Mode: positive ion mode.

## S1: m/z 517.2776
{"peakList": {"70.0652": [985, "C4H8N+"], "84.0809": [999, "C5H10N+"], "86.0965": [119, "C5H12N+"], "110.0714": [117, "C5H8N3+"], "125.0711": [390, "C6H9N2O+"], "129.1024": [782, "C6H13N2O+"], "159.0919": [286, "C10H11N2+"], "165.1389": [159, "C10H17N2+"], "208.1448": [205, "C11H18N3O+"], "209.1289": [229, "C11H17N2O2+"], "226.1554": [768, "C11H20N3O2+"], "256.1448": [608, "C15H18N3O+"], "265.1662": [268, "C13H21N4O2+"], "275.1031": 468, "277.1662": [107, "C14H21N4O2+"], "284.1399": [763, "C16H18N3O2+"], "292.1298": [300, "C14H18N3O4+"], "389.1825": [511, "C19H25N4O5+"], "394.2244": 109, "412.2349": [150, "C22H30N5O3+"], "499.2652": [155, "C25H35N6O5+"], "517.2755": [453, "C25H37N6O6+ (precursor)"]}}
Result: C25H37N6O6+; most likely C25H36N6O6 as [M+H]+. No structure assigned. Likely class: Polypeptides. Confidence 1.00. Eluted at 2.0 min.
Ranked candidates for C25H36N6O6 [M+H]+: NCCCCC(N)C(=O)N1CCCC1C(=O)NC(Cc1c[nH]c2ccccc12)C(=O)NC(CO)C(=O)O (in silico) (0.10); none of these (0.90)

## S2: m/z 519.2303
{"peakList": {"70.0649": [483, "C4H8N+"], "72.0805": [101, "C4H10N+"], "84.0442": [580, "C4H6NO+"], "84.0805": [367, "C5H10N+"], "86.0962": [383, "C5H12N+"], "102.0547": [443, "C4H8NO2+"], "110.0711": [159, "C5H8N3+"], "129.1021": [523, "C6H13N2O+"], "130.0497": [266, "C5H8NO3+"], "147.0763": [155, "C5H11N2O3+"], "148.0603": [275, "C5H10NO4+"], "173.1287": [121, "C8H17N2O2+"], "197.1287": [624, "C10H17N2O2+"], "215.1394": [743, "C10H19N2O3+"], "225.1239": [215, "C11H17N2O3+"], "226.1556": [86, "C11H20N3O2+"], "241.0824": [482, "C10H13N2O5+"], "243.1346": [184, "C11H19N2O4+"], "244.1298": [726, "C10H18N3O4+"], "259.0930": [999, "C10H15N2O6+"], "277.1046": [162, "C13H15N3O4+•"], "354.1672": [88, "C16H24N3O6+"]}}
Result: C21H35N4O11+; most likely C21H34N4O11 as [M+H]+. No structure assigned. Likely class: Polypeptides. Confidence 0.94. Eluted at 2.0 min.
Ranked candidates for C21H34N4O11 [M+H]+: CC(C)CC(NC(=O)C(N)CCC(=O)O)C(=O)NC(CCC(=O)O)C(=O)NC(CCC(=O)O)C(=O)O (in silico) (0.15); none of these (0.85)

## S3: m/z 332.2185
{"peakList": {"69.0699": [61, "C5H9+"], "70.0652": [156, "C4H8N+"], "72.0808": [394, "C4H10N+"], "86.0965": [999, "C5H12N+"], "110.0715": [52, "C5H8N3+"], "185.1655": [309, "C10H21N2O+"], "201.1241": [42, "C9H17N2O3+"], "213.1606": 40, "219.1350": 30}}
Result: C15H30N3O5+; most likely C15H29N3O5 as [M+H]+. No structure assigned. Confidence 0.97. Eluted at 2.0 min.
Ranked candidates for C15H29N3O5 [M+H]+: Leu-Val-Thr, CC(C)CC(N)C(=O)NC(C(=O)NC(C(=O)O)C(C)O)C(C)C (0.09); Ile-Val-Thr, CCC(C)C(N)C(=O)NC(C(=O)NC(C(=O)O)C(C)O)C(C)C (0.03); none of these (0.88)

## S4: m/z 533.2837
{"peakList": {"86.0965": [57, "C5H12N+"], "110.0714": [999, "C5H8N3+"], "155.0930": [135, "C6H11N4O+"], "166.0615": [123, "C7H8N3O2+"], "207.1246": [248, "C10H15N4O+"], "235.1196": [684, "C11H15N4O2+"], "248.1149": [55, "C11H14N5O2+"], "249.0988": [76, "C11H13N4O3+"], "251.1397": [94, "C13H19N2O3+"], "252.1462": [73, "C11H18N5O2+"], "266.1255": [176, "C11H16N5O3+"], "288.1101": [57, "C13H14N5O3+"], "299.1726": 56, "305.1368": [74, "C13H17N6O3+"], "323.1471": [77, "C13H19N6O4+"], "351.1421": [145, "C14H19N6O5+"], "363.1783": [127, "C16H23N6O4+"], "420.2004": [67, "C18H26N7O5+"], "422.2520": [62, "C19H32N7O4+"], "436.2315": [68, "C19H30N7O5+"], "505.2885": [80, "C23H37N8O5+"], "533.2833": [167, "C24H37N8O6+ (precursor)"]}}
Result: C24H37N8O6+; most likely C24H36N8O6 as [M+H]+. No structure assigned. Likely class: Carboxylic acids and derivatives. Confidence 0.99. Eluted at 2.0 min.

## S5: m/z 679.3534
{"peakList": {"86.0965": [59, "C5H12N+"], "110.0714": [893, "C5H8N3+"], "147.0766": [94, "C5H11N2O3+"], "155.0929": [356, "C6H11N4O+"], "186.0878": [73, "C7H12N3O3+"], "221.1039": [62, "C10H13N4O2+"], "244.1299": 622, "248.1149": [124, "C11H14N5O2+"], "249.0989": [321, "C11H13N4O3+"], "253.1662": [42, "C12H21N4O2+"], "266.1255": [694, "C11H16N5O3+"], "287.1262": [48, "C13H15N6O2+"], "288.1102": [154, "C13H14N5O3+"], "299.1725": 115, "305.1369": [267, "C13H17N6O3+"], "323.1471": 389, "373.1994": [91, "C18H25N6O3+"], "401.1943": 51, "408.2368": 430, "436.2315": 999, "542.2940": [44, "C23H40N7O8+"], "679.3524": [519, "C29H47N10O9+ (precursor)"]}}
Result: C29H47N10O9+; most likely C29H46N10O9 as [M+H]+. No structure assigned. Likely class: Polypeptides. Confidence 0.97. Eluted at 2.0 min.
Ranked candidates for C29H46N10O9 [M+H]+: CC(C)CC(NC(=O)CNC(=O)C(CCC(N)=O)NC(=O)C(N)Cc1cnc[nH]1)C(=O)N1CCCC1C(=O)NC(CCC(N)=O)C(=O)O (0.46); CCC(C)C(NC(=O)CNC(=O)C(CCC(N)=O)NC(=O)C(N)Cc1cnc[nH]1)C(=O)N1CCCC1C(=O)NC(CCC(N)=O)C(=O)O (in silico) (0.05); none of these (0.49)

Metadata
Source: Escherichia coli
Acquired on: Orbitrap ID-X
Study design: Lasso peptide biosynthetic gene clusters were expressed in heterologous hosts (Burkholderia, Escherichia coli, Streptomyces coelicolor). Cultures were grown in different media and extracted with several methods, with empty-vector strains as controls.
Extract: XAD resin
Medium: LB
Method: Orbitrap ID-X LC-MS/MS
Study: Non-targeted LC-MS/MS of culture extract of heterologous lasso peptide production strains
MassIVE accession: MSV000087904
